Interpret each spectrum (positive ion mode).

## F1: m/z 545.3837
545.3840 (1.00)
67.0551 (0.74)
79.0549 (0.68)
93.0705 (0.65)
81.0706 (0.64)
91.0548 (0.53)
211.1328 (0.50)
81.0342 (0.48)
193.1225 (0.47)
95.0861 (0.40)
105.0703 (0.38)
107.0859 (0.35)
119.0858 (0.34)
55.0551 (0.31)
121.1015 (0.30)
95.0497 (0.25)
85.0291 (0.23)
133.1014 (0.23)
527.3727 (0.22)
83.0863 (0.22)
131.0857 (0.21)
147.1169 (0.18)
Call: The ion is C33H53O6+. Estimated probability 0.94. Collision energy 27.5.
Peak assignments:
- 55.0551 = C4H7+
- 67.0551 = C5H7+
- 79.0549 = C6H7+
- 81.0342 = C5H5O+
- 81.0706 = C6H9+
- 83.0863 = C6H11+
- 85.0291 = C4H5O2+
- 91.0548 = C7H7+
- 93.0705 = C7H9+
- 95.0497 = C6H7O+
- 95.0861 = C7H11+
- 105.0703 = C8H9+
- 107.0859 = C8H11+
- 119.0858 = C9H11+
- 121.1015 = C9H13+
- 131.0857 = C10H11+
- 133.1014 = C10H13+
- 147.1169 = C11H15+
- 193.1225 = C12H17O2+
- 211.1328 = C12H19O3+
- 527.3727 = C33H51O5+ (loss of H2O)
- 545.3840 = C33H53O6+ precursor

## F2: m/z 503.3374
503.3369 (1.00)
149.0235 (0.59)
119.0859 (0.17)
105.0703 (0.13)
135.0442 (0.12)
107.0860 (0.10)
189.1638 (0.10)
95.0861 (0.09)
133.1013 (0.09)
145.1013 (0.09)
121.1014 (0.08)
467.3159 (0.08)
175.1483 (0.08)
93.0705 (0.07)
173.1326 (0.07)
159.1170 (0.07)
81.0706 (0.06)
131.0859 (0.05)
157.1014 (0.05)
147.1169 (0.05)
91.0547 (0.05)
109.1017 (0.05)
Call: The ion is C30H47O6+. Estimated probability 0.98. Collision energy 27.5.
Peak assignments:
- 81.0706 = C6H9+
- 91.0547 = C7H7+
- 93.0705 = C7H9+
- 95.0861 = C7H11+
- 105.0703 = C8H9+
- 107.0860 = C8H11+
- 109.1017 = C8H13+
- 119.0859 = C9H11+
- 121.1014 = C9H13+
- 131.0859 = C10H11+
- 133.1013 = C10H13+
- 135.0442 = C8H7O2+
- 145.1013 = C11H13+
- 147.1169 = C11H15+
- 149.0235 = C8H5O3+
- 157.1014 = C12H13+
- 159.1170 = C12H15+
- 173.1326 = C13H17+
- 175.1483 = C13H19+
- 189.1638 = C14H21+
- 467.3159 = C30H43O4+ (loss of 2 H2O)
- 503.3369 = C30H47O6+ precursor

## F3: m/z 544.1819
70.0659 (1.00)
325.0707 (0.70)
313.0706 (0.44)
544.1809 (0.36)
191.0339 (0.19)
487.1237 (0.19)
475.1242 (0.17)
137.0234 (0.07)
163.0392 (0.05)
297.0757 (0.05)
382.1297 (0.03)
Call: Unassigned. Collision energy 27.5.

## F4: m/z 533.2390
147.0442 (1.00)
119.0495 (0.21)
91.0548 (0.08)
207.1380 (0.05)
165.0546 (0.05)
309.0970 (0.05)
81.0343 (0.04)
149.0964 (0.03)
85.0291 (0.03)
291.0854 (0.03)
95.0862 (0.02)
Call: The ion is C28H37O10+. Estimated probability 0.96. Collision energy 27.5.
Peak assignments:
- 91.0548 = C7H7+
- 119.0495 = C8H7O+
- 147.0442 = C9H7O2+
- 165.0546 = C9H9O3+
- 207.1380 = C13H19O2+
- 309.0970 = C15H17O7+

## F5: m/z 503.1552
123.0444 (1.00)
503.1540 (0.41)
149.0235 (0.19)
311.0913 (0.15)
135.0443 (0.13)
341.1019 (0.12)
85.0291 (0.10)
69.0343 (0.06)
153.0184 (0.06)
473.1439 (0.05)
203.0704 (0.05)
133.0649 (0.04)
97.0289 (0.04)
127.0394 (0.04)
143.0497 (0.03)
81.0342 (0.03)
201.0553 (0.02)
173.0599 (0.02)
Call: Ion formula probably C25H27O11+. Estimated probability 0.82. Collision energy 27.5.
Peak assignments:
- 69.0343 = C4H5O+
- 85.0291 = C4H5O2+
- 97.0289 = C5H5O2+
- 123.0444 = C7H7O2+
- 133.0649 = C9H9O+
- 135.0443 = C8H7O2+
- 149.0235 = C8H5O3+
- 153.0184 = C7H5O4+
- 203.0704 = C12H11O3+
- 311.0913 = C18H15O5+
- 341.1019 = C19H17O6+
- 473.1439 = C24H25O10+ (loss of CH2O)
- 503.1540 = C25H27O11+ precursor

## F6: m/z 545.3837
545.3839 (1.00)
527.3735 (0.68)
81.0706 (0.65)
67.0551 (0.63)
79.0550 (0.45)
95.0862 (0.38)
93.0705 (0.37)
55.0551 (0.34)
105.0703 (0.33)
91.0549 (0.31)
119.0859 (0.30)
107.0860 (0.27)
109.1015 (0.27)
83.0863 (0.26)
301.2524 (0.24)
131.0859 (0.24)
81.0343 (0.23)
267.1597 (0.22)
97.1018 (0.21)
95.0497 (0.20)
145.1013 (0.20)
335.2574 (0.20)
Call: The ion is C33H53O6+. Estimated probability 0.94. Collision energy 27.5.
Peak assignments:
- 55.0551 = C4H7+
- 67.0551 = C5H7+
- 79.0550 = C6H7+
- 81.0343 = C5H5O+
- 81.0706 = C6H9+
- 83.0863 = C6H11+
- 91.0549 = C7H7+
- 93.0705 = C7H9+
- 95.0497 = C6H7O+
- 95.0862 = C7H11+
- 97.1018 = C7H13+
- 105.0703 = C8H9+
- 107.0860 = C8H11+
- 109.1015 = C8H13+
- 119.0859 = C9H11+
- 131.0859 = C10H11+
- 145.1013 = C11H13+
- 267.1597 = C15H23O4+
- 301.2524 = C21H33O+
- 527.3735 = C33H51O5+ (loss of H2O)
- 545.3839 = C33H53O6+ precursor

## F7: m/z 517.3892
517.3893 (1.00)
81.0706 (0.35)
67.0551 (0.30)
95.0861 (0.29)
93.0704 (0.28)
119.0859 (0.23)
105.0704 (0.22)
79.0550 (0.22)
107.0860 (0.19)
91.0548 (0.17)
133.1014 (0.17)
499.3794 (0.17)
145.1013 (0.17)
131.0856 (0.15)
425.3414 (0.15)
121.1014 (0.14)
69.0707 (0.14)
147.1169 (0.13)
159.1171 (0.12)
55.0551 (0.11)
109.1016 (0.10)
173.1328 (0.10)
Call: The ion is C32H53O5+. Estimated probability 0.98. Collision energy 27.5.
Peak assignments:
- 55.0551 = C4H7+
- 67.0551 = C5H7+
- 69.0707 = C5H9+
- 79.0550 = C6H7+
- 81.0706 = C6H9+
- 91.0548 = C7H7+
- 93.0704 = C7H9+
- 95.0861 = C7H11+
- 105.0704 = C8H9+
- 107.0860 = C8H11+
- 109.1016 = C8H13+
- 119.0859 = C9H11+
- 121.1014 = C9H13+
- 131.0856 = C10H11+
- 133.1014 = C10H13+
- 145.1013 = C11H13+
- 147.1169 = C11H15+
- 159.1171 = C12H15+
- 173.1328 = C13H17+
- 425.3414 = C29H45O2+ (loss of C3H8O3)
- 499.3794 = C32H51O4+ (loss of H2O)
- 517.3893 = C32H53O5+ precursor

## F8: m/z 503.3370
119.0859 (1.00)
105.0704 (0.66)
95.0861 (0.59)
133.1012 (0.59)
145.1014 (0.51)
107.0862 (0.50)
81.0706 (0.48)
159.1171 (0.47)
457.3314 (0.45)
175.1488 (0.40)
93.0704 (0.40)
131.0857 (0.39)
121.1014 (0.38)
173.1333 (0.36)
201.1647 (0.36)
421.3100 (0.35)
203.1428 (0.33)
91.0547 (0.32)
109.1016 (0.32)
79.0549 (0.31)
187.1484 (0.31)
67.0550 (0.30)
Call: The ion is C30H47O6+. Estimated probability 1.00. Collision energy 27.5.
Peak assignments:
- 67.0550 = C5H7+
- 79.0549 = C6H7+
- 81.0706 = C6H9+
- 91.0547 = C7H7+
- 93.0704 = C7H9+
- 95.0861 = C7H11+
- 105.0704 = C8H9+
- 107.0862 = C8H11+
- 109.1016 = C8H13+
- 119.0859 = C9H11+
- 121.1014 = C9H13+
- 131.0857 = C10H11+
- 133.1012 = C10H13+
- 145.1014 = C11H13+
- 159.1171 = C12H15+
- 173.1333 = C13H17+
- 175.1488 = C13H19+
- 187.1484 = C14H19+
- 201.1647 = C15H21+
- 203.1428 = C14H19O+
- 421.3100 = C29H41O2+ (loss of CH6O4)
- 457.3314 = C29H45O4+ (loss of CH2O2)

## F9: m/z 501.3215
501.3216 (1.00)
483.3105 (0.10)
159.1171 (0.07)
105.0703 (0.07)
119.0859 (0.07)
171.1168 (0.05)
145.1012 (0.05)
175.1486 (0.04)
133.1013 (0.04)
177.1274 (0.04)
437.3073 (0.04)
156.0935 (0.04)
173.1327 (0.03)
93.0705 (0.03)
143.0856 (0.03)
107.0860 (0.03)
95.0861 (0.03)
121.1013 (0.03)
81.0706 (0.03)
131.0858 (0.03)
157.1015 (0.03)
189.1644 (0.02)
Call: Ion C30H45O6+, likely [M+H]+ of C30H44O6; structure open. Estimated probability 0.73. Collision energy 27.5.
Peak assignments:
- 81.0706 = C6H9+
- 93.0705 = C7H9+
- 95.0861 = C7H11+
- 105.0703 = C8H9+
- 107.0860 = C8H11+
- 119.0859 = C9H11+
- 121.1013 = C9H13+
- 131.0858 = C10H11+
- 133.1013 = C10H13+
- 143.0856 = C11H11+
- 145.1012 = C11H13+
- 156.0935 = C12H12+•
- 157.1015 = C12H13+
- 159.1171 = C12H15+
- 171.1168 = C13H15+
- 173.1327 = C13H17+
- 175.1486 = C13H19+
- 177.1274 = C12H17O+
- 189.1644 = C14H21+
- 483.3105 = C30H43O5+ (loss of H2O)
- 501.3216 = C30H45O6+ precursor

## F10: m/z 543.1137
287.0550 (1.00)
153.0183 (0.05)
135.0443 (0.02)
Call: The ion is C26H23O13+. Class: Flavonoids. Estimated probability 1.00. Collision energy 27.5.
Peak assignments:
- 153.0183 = C7H5O4+
- 287.0550 = C15H11O6+

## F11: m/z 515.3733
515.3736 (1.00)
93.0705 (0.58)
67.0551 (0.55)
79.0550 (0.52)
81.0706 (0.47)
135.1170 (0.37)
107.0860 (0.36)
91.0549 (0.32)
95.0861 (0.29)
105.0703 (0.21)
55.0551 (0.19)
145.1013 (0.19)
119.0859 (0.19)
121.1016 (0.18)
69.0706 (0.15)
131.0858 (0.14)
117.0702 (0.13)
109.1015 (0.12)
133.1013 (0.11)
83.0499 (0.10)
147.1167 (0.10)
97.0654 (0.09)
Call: The ion is C32H51O5+. Estimated probability 0.99. Collision energy 27.5.
Peak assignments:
- 55.0551 = C4H7+
- 67.0551 = C5H7+
- 69.0706 = C5H9+
- 79.0550 = C6H7+
- 81.0706 = C6H9+
- 83.0499 = C5H7O+
- 91.0549 = C7H7+
- 93.0705 = C7H9+
- 95.0861 = C7H11+
- 97.0654 = C6H9O+
- 105.0703 = C8H9+
- 107.0860 = C8H11+
- 109.1015 = C8H13+
- 117.0702 = C9H9+
- 119.0859 = C9H11+
- 121.1016 = C9H13+
- 131.0858 = C10H11+
- 133.1013 = C10H13+
- 135.1170 = C10H15+
- 145.1013 = C11H13+
- 147.1167 = C11H15+
- 515.3736 = C32H51O5+ precursor

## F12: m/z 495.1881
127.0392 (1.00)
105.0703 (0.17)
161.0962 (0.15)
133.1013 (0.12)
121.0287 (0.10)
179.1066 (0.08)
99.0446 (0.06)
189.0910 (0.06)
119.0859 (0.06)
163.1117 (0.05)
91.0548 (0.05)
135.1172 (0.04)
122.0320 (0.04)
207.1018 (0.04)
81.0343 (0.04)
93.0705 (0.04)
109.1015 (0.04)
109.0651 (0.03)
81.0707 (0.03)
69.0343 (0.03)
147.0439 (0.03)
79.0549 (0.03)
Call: The ion is C24H31O11+. Estimated probability 0.97. Collision energy 27.5.
Peak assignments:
- 81.0343 = C5H5O+
- 91.0548 = C7H7+
- 99.0446 = C5H7O2+
- 105.0703 = C8H9+
- 119.0859 = C9H11+
- 121.0287 = C7H5O2+
- 127.0392 = C6H7O3+
- 133.1013 = C10H13+
- 135.1172 = C10H15+
- 161.0962 = C11H13O+
- 163.1117 = C11H15O+
- 179.1066 = C11H15O2+
- 189.0910 = C12H13O2+
- 207.1018 = C12H15O3+

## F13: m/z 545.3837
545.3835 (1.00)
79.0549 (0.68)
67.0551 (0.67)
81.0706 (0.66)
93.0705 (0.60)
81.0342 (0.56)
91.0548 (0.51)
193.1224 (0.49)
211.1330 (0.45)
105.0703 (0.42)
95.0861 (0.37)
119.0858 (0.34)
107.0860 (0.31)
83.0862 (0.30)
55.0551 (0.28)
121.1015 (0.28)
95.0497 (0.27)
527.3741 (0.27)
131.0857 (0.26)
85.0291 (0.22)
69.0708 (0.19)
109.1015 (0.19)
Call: The ion is C33H53O6+. Estimated probability 0.94. Collision energy 27.5.
Peak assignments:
- 55.0551 = C4H7+
- 67.0551 = C5H7+
- 69.0708 = C5H9+
- 79.0549 = C6H7+
- 81.0342 = C5H5O+
- 81.0706 = C6H9+
- 83.0862 = C6H11+
- 85.0291 = C4H5O2+
- 91.0548 = C7H7+
- 93.0705 = C7H9+
- 95.0497 = C6H7O+
- 95.0861 = C7H11+
- 105.0703 = C8H9+
- 107.0860 = C8H11+
- 109.1015 = C8H13+
- 119.0858 = C9H11+
- 121.1015 = C9H13+
- 131.0857 = C10H11+
- 193.1224 = C12H17O2+
- 211.1330 = C12H19O3+
- 527.3741 = C33H51O5+ (loss of H2O)
- 545.3835 = C33H53O6+ precursor

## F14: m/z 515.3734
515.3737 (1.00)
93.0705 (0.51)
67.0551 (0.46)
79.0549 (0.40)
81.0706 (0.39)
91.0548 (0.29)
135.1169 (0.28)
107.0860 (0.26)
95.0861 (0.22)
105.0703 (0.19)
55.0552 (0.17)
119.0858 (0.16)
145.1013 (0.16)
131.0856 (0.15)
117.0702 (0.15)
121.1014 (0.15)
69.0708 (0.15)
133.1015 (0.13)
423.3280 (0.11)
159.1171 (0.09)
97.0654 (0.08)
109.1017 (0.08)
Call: The ion is C32H51O5+. Estimated probability 0.99. Collision energy 27.5.
Peak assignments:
- 55.0552 = C4H7+
- 67.0551 = C5H7+
- 69.0708 = C5H9+
- 79.0549 = C6H7+
- 81.0706 = C6H9+
- 91.0548 = C7H7+
- 93.0705 = C7H9+
- 95.0861 = C7H11+
- 97.0654 = C6H9O+
- 105.0703 = C8H9+
- 107.0860 = C8H11+
- 109.1017 = C8H13+
- 117.0702 = C9H9+
- 119.0858 = C9H11+
- 121.1014 = C9H13+
- 131.0856 = C10H11+
- 133.1015 = C10H13+
- 135.1169 = C10H15+
- 145.1013 = C11H13+
- 159.1171 = C12H15+
- 515.3737 = C32H51O5+ precursor

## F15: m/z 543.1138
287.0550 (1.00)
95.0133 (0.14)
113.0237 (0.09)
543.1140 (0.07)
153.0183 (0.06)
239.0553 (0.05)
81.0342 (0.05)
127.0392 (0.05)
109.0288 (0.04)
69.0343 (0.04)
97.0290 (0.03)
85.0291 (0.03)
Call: The ion is C26H23O13+. Class: Flavonoids. Estimated probability 1.00. Collision energy 27.5.
Peak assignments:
- 81.0342 = C5H5O+
- 95.0133 = C5H3O2+
- 109.0288 = C6H5O2+
- 113.0237 = C5H5O3+
- 127.0392 = C6H7O3+
- 153.0183 = C7H5O4+
- 239.0553 = C11H11O6+
- 287.0550 = C15H11O6+
- 543.1140 = C26H23O13+ precursor

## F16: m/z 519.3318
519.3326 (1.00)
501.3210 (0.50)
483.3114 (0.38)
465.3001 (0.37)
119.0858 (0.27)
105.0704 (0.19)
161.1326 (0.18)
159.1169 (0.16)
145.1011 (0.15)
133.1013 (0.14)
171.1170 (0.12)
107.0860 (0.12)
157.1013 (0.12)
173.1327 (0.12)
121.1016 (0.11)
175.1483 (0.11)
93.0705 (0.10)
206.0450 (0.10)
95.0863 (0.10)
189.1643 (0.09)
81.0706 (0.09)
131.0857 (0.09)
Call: Ion C30H47O7+, likely [M+H]+ of C30H46O7; structure open. Estimated probability 0.84. Collision energy 27.5.
Peak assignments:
- 81.0706 = C6H9+
- 93.0705 = C7H9+
- 95.0863 = C7H11+
- 105.0704 = C8H9+
- 107.0860 = C8H11+
- 119.0858 = C9H11+
- 121.1016 = C9H13+
- 131.0857 = C10H11+
- 133.1013 = C10H13+
- 145.1011 = C11H13+
- 157.1013 = C12H13+
- 159.1169 = C12H15+
- 161.1326 = C12H17+
- 171.1170 = C13H15+
- 173.1327 = C13H17+
- 175.1483 = C13H19+
- 189.1643 = C14H21+
- 465.3001 = C30H41O4+ (loss of 3 H2O)
- 483.3114 = C30H43O5+ (loss of 2 H2O)
- 501.3210 = C30H45O6+ (loss of H2O)
- 519.3326 = C30H47O7+ precursor

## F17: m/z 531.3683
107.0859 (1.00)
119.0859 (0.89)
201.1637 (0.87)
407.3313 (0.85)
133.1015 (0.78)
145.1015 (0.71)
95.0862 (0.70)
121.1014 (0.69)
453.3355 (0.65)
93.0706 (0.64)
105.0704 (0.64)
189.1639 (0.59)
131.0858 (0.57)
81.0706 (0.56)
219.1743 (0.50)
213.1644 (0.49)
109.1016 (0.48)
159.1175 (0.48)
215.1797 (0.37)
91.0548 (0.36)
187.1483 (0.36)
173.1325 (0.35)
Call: Ion C32H51O6+, likely [M+H]+ of C32H50O6; structure open. Estimated probability 0.73. Collision energy 27.5.
Peak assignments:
- 81.0706 = C6H9+
- 91.0548 = C7H7+
- 93.0706 = C7H9+
- 95.0862 = C7H11+
- 105.0704 = C8H9+
- 107.0859 = C8H11+
- 109.1016 = C8H13+
- 119.0859 = C9H11+
- 121.1014 = C9H13+
- 131.0858 = C10H11+
- 133.1015 = C10H13+
- 145.1015 = C11H13+
- 159.1175 = C12H15+
- 173.1325 = C13H17+
- 187.1483 = C14H19+
- 189.1639 = C14H21+
- 201.1637 = C15H21+
- 213.1644 = C16H21+
- 215.1797 = C16H23+
- 219.1743 = C15H23O+
- 407.3313 = C29H43O+

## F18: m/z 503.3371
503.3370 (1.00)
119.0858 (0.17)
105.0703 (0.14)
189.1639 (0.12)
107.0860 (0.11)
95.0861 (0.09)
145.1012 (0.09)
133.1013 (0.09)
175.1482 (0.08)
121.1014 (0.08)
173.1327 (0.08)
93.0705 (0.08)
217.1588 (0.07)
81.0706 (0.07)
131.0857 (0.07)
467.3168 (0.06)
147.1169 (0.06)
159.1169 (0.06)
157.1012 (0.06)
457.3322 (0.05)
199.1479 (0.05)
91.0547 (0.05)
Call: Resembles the [M+H-H2O]+ spectrum of Asiatic Acid (CC1CCC2(C(=O)O)CCC3(C)C(=CCC4C5(C)CC(O)C(O)C(C)(CO)C5CCC43C)C2C1C, m/z 471.3469); the precursor differs by +O2. That gives C30H47O6+. The link is tentative. Collision energy 27.5.
Peak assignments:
- 81.0706 = C6H9+
- 91.0547 = C7H7+
- 93.0705 = C7H9+
- 95.0861 = C7H11+
- 105.0703 = C8H9+
- 107.0860 = C8H11+
- 119.0858 = C9H11+
- 121.1014 = C9H13+
- 131.0857 = C10H11+
- 133.1013 = C10H13+
- 145.1012 = C11H13+
- 147.1169 = C11H15+
- 157.1012 = C12H13+
- 159.1169 = C12H15+
- 173.1327 = C13H17+
- 175.1482 = C13H19+
- 189.1639 = C14H21+
- 199.1479 = C15H19+
- 457.3322 = C29H45O4+ (loss of CH2O2)
- 467.3168 = C30H43O4+ (loss of 2 H2O)
- 503.3370 = C30H47O6+ precursor

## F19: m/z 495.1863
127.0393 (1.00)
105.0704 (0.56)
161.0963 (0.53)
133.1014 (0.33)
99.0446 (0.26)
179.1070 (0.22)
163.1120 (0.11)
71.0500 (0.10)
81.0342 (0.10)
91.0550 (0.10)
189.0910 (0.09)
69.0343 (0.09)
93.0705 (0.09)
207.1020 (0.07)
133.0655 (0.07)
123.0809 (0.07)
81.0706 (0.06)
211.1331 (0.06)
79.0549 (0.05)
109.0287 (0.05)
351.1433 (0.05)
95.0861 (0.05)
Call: The ion is C24H31O11+. Estimated probability 0.97. Collision energy 27.5.
Peak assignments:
- 69.0343 = C4H5O+
- 71.0500 = C4H7O+
- 79.0549 = C6H7+
- 81.0342 = C5H5O+
- 81.0706 = C6H9+
- 91.0550 = C7H7+
- 93.0705 = C7H9+
- 95.0861 = C7H11+
- 99.0446 = C5H7O2+
- 105.0704 = C8H9+
- 109.0287 = C6H5O2+
- 123.0809 = C8H11O+
- 127.0393 = C6H7O3+
- 133.0655 = C9H9O+
- 133.1014 = C10H13+
- 161.0963 = C11H13O+
- 163.1120 = C11H15O+
- 179.1070 = C11H15O2+
- 189.0910 = C12H13O2+
- 207.1020 = C12H15O3+
- 211.1331 = C12H19O3+

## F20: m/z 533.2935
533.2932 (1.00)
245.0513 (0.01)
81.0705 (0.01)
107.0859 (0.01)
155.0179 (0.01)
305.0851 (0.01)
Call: Not annotated. Collision energy 27.5.

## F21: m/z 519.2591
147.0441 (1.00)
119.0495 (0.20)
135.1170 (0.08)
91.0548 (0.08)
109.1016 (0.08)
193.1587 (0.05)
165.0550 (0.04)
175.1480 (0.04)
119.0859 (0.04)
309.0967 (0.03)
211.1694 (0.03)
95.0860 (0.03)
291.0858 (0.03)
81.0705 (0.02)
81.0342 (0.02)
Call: Ion C28H39O9+, likely [M+H]+ of C28H38O9; structure open. Estimated probability 0.96. Collision energy 27.5.
Peak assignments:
- 91.0548 = C7H7+
- 109.1016 = C8H13+
- 119.0495 = C8H7O+
- 135.1170 = C10H15+
- 147.0441 = C9H7O2+
- 165.0550 = C9H9O3+
- 175.1480 = C13H19+
- 193.1587 = C13H21O+

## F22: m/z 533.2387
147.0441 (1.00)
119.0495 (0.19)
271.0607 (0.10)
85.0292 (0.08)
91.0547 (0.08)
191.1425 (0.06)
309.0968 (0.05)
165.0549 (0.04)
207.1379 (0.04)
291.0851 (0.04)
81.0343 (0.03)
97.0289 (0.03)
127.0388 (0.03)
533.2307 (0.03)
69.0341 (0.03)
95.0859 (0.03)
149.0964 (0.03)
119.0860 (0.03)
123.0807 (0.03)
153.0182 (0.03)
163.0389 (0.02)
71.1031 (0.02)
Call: The ion is C28H37O10+. Estimated probability 0.96. Collision energy 27.5.
Peak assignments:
- 85.0292 = C4H5O2+
- 91.0547 = C7H7+
- 119.0495 = C8H7O+
- 147.0441 = C9H7O2+
- 165.0549 = C9H9O3+
- 191.1425 = C13H19O+
- 207.1379 = C13H19O2+
- 271.0607 = C15H11O5+
- 309.0968 = C15H17O7+

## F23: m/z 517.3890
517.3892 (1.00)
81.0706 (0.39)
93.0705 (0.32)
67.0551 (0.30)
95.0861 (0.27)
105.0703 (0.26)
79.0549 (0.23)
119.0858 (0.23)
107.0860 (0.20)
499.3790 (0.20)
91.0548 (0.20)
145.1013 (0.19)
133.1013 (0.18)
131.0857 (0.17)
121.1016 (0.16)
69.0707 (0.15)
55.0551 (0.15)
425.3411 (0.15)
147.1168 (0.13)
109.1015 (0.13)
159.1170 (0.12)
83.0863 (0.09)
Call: The ion is C32H53O5+. Estimated probability 0.98. Collision energy 27.5.
Peak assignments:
- 55.0551 = C4H7+
- 67.0551 = C5H7+
- 69.0707 = C5H9+
- 79.0549 = C6H7+
- 81.0706 = C6H9+
- 83.0863 = C6H11+
- 91.0548 = C7H7+
- 93.0705 = C7H9+
- 95.0861 = C7H11+
- 105.0703 = C8H9+
- 107.0860 = C8H11+
- 109.1015 = C8H13+
- 119.0858 = C9H11+
- 121.1016 = C9H13+
- 131.0857 = C10H11+
- 133.1013 = C10H13+
- 145.1013 = C11H13+
- 147.1168 = C11H15+
- 159.1170 = C12H15+
- 425.3411 = C29H45O2+ (loss of C3H8O3)
- 499.3790 = C32H51O4+ (loss of H2O)
- 517.3892 = C32H53O5+ precursor

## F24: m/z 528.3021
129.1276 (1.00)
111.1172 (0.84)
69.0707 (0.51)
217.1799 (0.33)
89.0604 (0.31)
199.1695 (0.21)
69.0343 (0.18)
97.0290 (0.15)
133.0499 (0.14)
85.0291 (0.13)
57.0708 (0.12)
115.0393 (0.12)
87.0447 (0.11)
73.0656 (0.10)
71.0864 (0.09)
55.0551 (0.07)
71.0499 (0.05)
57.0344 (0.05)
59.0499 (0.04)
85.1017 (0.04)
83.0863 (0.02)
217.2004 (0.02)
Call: Ion C23H46NO12+, likely [M+NH4]+ of C23H42O12; structure open. Estimated probability 0.95. Collision energy 27.5.
Peak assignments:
- 55.0551 = C4H7+
- 57.0344 = C3H5O+
- 57.0708 = C4H9+
- 59.0499 = C3H7O+
- 69.0343 = C4H5O+
- 69.0707 = C5H9+
- 71.0499 = C4H7O+
- 71.0864 = C5H11+
- 73.0656 = C4H9O+
- 85.0291 = C4H5O2+
- 85.1017 = C6H13+
- 87.0447 = C4H7O2+
- 89.0604 = C4H9O2+
- 97.0290 = C5H5O2+
- 111.1172 = C8H15+
- 115.0393 = C5H7O3+
- 129.1276 = C8H17O+
- 133.0499 = C5H9O4+
- 199.1695 = C12H23O2+
- 217.1799 = C12H25O3+

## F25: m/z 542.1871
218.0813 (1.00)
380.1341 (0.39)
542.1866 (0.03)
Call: Ion C24H32NO13+, likely [M+H]+ of C24H31NO13; structure open. Estimated probability 0.93. Collision energy 27.5.
Peak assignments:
- 218.0813 = C12H12NO3+
- 380.1341 = C18H22NO8+
- 542.1866 = C24H32NO13+ precursor

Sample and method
Species named by the depositors: Punica granatum
Instrument: Q Exactive
Project: Reference metabolome of Punica granatum, several tissues, redundant spectra removed
